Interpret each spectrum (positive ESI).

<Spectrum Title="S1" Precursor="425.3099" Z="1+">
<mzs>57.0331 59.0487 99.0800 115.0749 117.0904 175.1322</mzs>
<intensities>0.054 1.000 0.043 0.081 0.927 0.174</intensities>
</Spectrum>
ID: C21H44O8, seen as [M+H]+. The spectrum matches PPG (7), CC(O)COC(C)COC(C)COC(C)COC(C)COC(C)COC(C)CO (MSI level 2). Retention time: 389 s.
Fragment ions: 175.1322 = C9H19O3+ | 117.0904 = C6H13O2+ | 115.0749 = C6H11O2+ | 99.0800 = C6H11O+ | 59.0487 = C3H7O+ | 57.0331 = C3H5O+

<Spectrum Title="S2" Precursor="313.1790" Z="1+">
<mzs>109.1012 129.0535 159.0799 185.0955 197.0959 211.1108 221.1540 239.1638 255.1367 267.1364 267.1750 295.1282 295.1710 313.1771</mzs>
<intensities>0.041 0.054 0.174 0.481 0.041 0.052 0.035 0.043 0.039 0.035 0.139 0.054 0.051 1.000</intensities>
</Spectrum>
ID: Composition C20H25O3+; not identified further. Confidence 1.00. Retention time: 424 s.
Fragment ions: 313.1771 = C20H25O3+ precursor | 267.1364 = C18H19O2+ | 255.1367 = C17H19O2+ | 211.1108 = C15H15O+ | 197.0959 = C14H13O+ | 185.0955 = C13H13O+ | 159.0799 = C11H11O+ | 129.0535 = C6H9O3+ | 109.1012 = C8H13+

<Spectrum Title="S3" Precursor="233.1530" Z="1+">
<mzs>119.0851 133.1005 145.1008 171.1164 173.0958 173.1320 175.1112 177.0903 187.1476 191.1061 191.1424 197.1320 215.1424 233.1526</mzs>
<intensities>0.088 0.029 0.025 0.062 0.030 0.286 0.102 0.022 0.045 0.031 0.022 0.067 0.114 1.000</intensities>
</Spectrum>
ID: Composition C15H21O2+; not identified further. Confidence 1.00. Retention time: 373 s.
Fragment ions: 233.1526 = C15H21O2+ precursor | 215.1424 = C15H19O+ | 197.1320 = C15H17+ | 191.1424 = C13H19O+ | 191.1061 = C12H15O2+ | 187.1476 = C14H19+ | 177.0903 = C11H13O2+ | 175.1112 = C12H15O+ | 173.1320 = C13H17+ | 173.0958 = C12H13O+ | 171.1164 = C13H15+ | 145.1008 = C11H13+ | 133.1005 = C10H13+ | 119.0851 = C9H11+

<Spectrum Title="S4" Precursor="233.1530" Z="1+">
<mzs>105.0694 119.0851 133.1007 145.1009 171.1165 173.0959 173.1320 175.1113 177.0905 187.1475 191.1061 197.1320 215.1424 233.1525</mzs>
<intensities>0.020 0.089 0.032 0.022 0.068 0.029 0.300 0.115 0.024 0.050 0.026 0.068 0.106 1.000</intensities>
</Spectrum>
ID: Composition C15H21O2+; not identified further. Confidence 1.00. Retention time: 371 s.
Fragment ions: 233.1525 = C15H21O2+ precursor | 215.1424 = C15H19O+ | 197.1320 = C15H17+ | 191.1061 = C12H15O2+ | 187.1475 = C14H19+ | 177.0905 = C11H13O2+ | 175.1113 = C12H15O+ | 173.1320 = C13H17+ | 173.0959 = C12H13O+ | 171.1165 = C13H15+ | 145.1009 = C11H13+ | 133.1007 = C10H13+ | 119.0851 = C9H11+ | 105.0694 = C8H9+

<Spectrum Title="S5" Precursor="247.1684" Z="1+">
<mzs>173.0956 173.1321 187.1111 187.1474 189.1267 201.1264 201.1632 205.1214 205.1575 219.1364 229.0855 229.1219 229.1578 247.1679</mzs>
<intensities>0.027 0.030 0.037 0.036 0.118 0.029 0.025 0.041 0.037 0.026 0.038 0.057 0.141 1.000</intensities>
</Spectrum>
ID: Composition C16H23O2+; not identified further. Confidence 1.00. Retention time: 375 s.
Fragment ions: 247.1679 = C16H23O2+ precursor | 229.1578 = C16H21O+ | 219.1364 = C14H19O2+ | 205.1575 = C14H21O+ | 205.1214 = C13H17O2+ | 201.1632 = C15H21+ | 201.1264 = C14H17O+ | 189.1267 = C13H17O+ | 187.1474 = C14H19+ | 187.1111 = C13H15O+ | 173.1321 = C13H17+ | 173.0956 = C12H13O+
Candidates for C16H22O2 [M+H]+, with the chance of each: CC(=O)C=C(C)C=CC1C(C)=CC(=O)CC1(C)C: 0.06 | 10-butyl-2-methyltricyclo[6.3.0.01,5]undec-10-ene-3,7-dione, CCCCC1=CC23C(CC(=O)C2C)CC(=O)C3C1: 0.05 | not listed: 0.89

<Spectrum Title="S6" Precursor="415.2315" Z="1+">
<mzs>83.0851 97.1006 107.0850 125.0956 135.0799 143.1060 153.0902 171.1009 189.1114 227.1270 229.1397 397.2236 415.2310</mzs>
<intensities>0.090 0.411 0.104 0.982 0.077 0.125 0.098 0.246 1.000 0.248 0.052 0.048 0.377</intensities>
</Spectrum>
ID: Composition C21H35O8+; not identified further. Confidence 0.96. Retention time: 417 s.
Fragment ions: 415.2310 = C21H35O8+ precursor | 227.1270 = C12H19O4+ | 189.1114 = C9H17O4+ | 171.1009 = C9H15O3+ | 153.0902 = C9H13O2+ | 143.1060 = C8H15O2+ | 135.0799 = C9H11O+ | 125.0956 = C8H13O+ | 107.0850 = C8H11+ | 97.1006 = C7H13+ | 83.0851 = C6H11+

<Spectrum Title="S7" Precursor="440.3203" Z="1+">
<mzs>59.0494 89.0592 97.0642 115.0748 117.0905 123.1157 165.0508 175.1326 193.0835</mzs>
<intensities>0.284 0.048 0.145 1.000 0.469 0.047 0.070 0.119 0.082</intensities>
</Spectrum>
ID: Ion C21H46NO8+, likely [M+NH4]+ of C21H42O8; structure open. Likely class: Organooxygen compounds. Confidence 0.95. Retention time: 401 s.
Fragment ions: 175.1326 = C9H19O3+ | 123.1157 = C9H15+ | 117.0905 = C6H13O2+ | 115.0748 = C6H11O2+ | 97.0642 = C6H9O+ | 89.0592 = C4H9O2+ | 59.0494 = C3H7O+
Candidates for C21H42O8 [M+NH4]+, with the chance of each: CC(O)COC(C)COC(C)COC(C)COC(C)COC(C)COCC1CO1 (in silico): 0.10 | CC(=O)COC(C)COC(C)COC(C)COC(C)COC(C)COC(C)CO (in silico): 0.03 | not listed: 0.87

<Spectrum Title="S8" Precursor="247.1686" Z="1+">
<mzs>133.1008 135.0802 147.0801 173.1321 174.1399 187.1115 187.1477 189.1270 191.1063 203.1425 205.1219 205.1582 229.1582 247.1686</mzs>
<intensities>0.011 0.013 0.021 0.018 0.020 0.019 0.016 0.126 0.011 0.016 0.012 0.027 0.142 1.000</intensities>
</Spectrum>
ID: Composition C16H23O2+; not identified further. Confidence 1.00. Retention time: 372 s.
Fragment ions: 247.1686 = C16H23O2+ precursor | 229.1582 = C16H21O+ | 205.1582 = C14H21O+ | 205.1219 = C13H17O2+ | 203.1425 = C14H19O+ | 191.1063 = C12H15O2+ | 189.1270 = C13H17O+ | 187.1477 = C14H19+ | 187.1115 = C13H15O+ | 174.1399 = C13H18+• | 173.1321 = C13H17+ | 147.0801 = C10H11O+ | 135.0802 = C9H11O+ | 133.1008 = C10H13+

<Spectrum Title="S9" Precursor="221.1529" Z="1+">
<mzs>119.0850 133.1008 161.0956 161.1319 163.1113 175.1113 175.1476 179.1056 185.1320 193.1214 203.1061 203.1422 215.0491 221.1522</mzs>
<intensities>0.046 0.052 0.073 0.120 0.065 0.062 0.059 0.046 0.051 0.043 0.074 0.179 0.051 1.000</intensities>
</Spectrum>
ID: Composition C14H21O2+; not identified further. Confidence 1.00. Retention time: 399 s.
Fragment ions: 221.1522 = C14H21O2+ precursor | 203.1422 = C14H19O+ | 193.1214 = C12H17O2+ | 185.1320 = C14H17+ | 179.1056 = C11H15O2+ | 175.1476 = C13H19+ | 175.1113 = C12H15O+ | 163.1113 = C11H15O+ | 161.1319 = C12H17+ | 161.0956 = C11H13O+ | 133.1008 = C10H13+ | 119.0850 = C9H11+

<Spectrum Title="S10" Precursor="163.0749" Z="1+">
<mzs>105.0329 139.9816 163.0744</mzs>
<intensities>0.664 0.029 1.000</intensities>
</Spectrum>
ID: Composition C10H11O2+; not identified further. Confidence 1.00. Retention time: 399 s.
Fragment ions: 163.0744 = C10H11O2+ precursor | 105.0329 = C7H5O+

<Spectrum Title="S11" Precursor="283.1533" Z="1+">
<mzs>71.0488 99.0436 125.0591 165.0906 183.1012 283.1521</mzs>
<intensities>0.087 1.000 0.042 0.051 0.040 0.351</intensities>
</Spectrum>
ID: Composition C15H23O5+; not identified further. Confidence 1.00. Retention time: 415 s.
Fragment ions: 283.1521 = C15H23O5+ precursor | 183.1012 = C10H15O3+ | 165.0906 = C10H13O2+ | 125.0591 = C7H9O2+ | 99.0436 = C5H7O2+ | 71.0488 = C4H7O+
Candidates for C15H22O5 [M+H]+, with the chance of each: artemisinin, CC1CCC2C(C)C(=O)OC3OC4(C)CCC1C32OO4: 0.08 | 2,5,8,11,14-Pentadecanepentone, CC(=O)CCC(=O)CCC(=O)CCC(=O)CCC(C)=O: 0.05 | not listed: 0.87

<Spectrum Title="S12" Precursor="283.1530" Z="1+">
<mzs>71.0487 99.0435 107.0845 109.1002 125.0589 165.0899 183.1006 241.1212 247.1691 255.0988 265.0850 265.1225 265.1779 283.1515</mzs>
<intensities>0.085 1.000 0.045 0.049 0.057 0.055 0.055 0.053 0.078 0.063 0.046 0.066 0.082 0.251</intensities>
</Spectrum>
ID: Composition C15H23O5+; not identified further. Confidence 1.00. Retention time: 421 s.
Fragment ions: 283.1515 = C15H23O5+ precursor | 183.1006 = C10H15O3+ | 165.0899 = C10H13O2+ | 125.0589 = C7H9O2+ | 109.1002 = C8H13+ | 107.0845 = C8H11+ | 99.0435 = C5H7O2+ | 71.0487 = C4H7O+
Candidates for C15H22O5 [M+H]+, with the chance of each: artemisinin, CC1CCC2C(C)C(=O)OC3OC4(C)CCC1C32OO4: 0.08 | 2,5,8,11,14-Pentadecanepentone, CC(=O)CCC(=O)CCC(=O)CCC(=O)CCC(C)=O: 0.05 | not listed: 0.87

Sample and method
Source given for the study: environmental samples
MS platform: LTQ Orbitrap Elite
Material: sea spray aerosol on filter
Dataset: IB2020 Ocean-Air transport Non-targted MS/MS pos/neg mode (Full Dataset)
